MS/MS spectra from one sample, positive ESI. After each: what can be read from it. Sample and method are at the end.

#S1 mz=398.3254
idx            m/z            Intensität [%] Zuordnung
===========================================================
1              85.0291        25             C4H5O2+
2              121.1001       7              C9H13+
3              144.1025       14             C7H14NO2+
4              161.1331       7              C12H17+
5              269.1534       6
6              293.1955       6
7              296.2969       10
8              328.2274       6
9              339.1976       5
10             339.2531       12             C20H35O4+ loss of C3H9N
11             390.2798       6
12             396.2755       5
13             396.2975       6
14             398.3234       100            precursor
Interpretation: CAR 16:1, C23H43NO4, [M+H]+; acylcarnitine by its class-specific fragments. Observed at 7.5 min.

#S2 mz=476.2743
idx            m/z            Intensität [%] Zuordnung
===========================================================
1              120.9631       6
2              136.9325       7
3              149.0925       6
4              176.9908       6              C3H7NaO5P+
5              194.9999       6
6              313.2714       21             C19H37O3+
7              415.2177       7              C19H37NaO6P+ loss of C2H7NO
8              433.2293       56             C19H39NaO7P+ loss of C2H5N
9              434.2396       7
10             467.2051       6
11             473.2722       5
12             474.2458       5
13             474.3838       5
14             476.2720       100            precursor
Interpretation: Level 3: C21H44NO7P | [M+Na]+ | LPE 16:0 or isomer. Observed at 7.6 min.

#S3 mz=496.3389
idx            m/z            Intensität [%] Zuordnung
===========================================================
1              88.0409        6
2              124.9994       7              C2H6O4P+
3              155.0098       4              C3H8O5P+
4              184.0724       100            C5H15NO4P+
5              185.0759       5
6              313.2737       28             C19H37O3+
7              314.2758       7
8              393.2402       9              C19H38O6P+
9              493.3129       4
10             496.3368       57             precursor
Interpretation: lysophosphatidylcholine; LPC 16:0; C24H50NO7P; [M+H]+. Observed at 7.6 min.

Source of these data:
Organism or sample type: Mus musculus
Instrument: maXis
Study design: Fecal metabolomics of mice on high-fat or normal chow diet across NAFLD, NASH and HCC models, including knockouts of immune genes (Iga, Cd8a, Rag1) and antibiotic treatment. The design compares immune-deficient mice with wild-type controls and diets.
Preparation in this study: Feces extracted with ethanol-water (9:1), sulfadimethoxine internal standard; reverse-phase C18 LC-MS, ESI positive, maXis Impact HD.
This injection: extract: ethanol-water (9:1); strain: C57Bl/6; treatment: normal chow diet; material: feces; method: reverse phase C18, ESI positive, maXis Impact HD; time: 2 months; antibiotics: none
Project: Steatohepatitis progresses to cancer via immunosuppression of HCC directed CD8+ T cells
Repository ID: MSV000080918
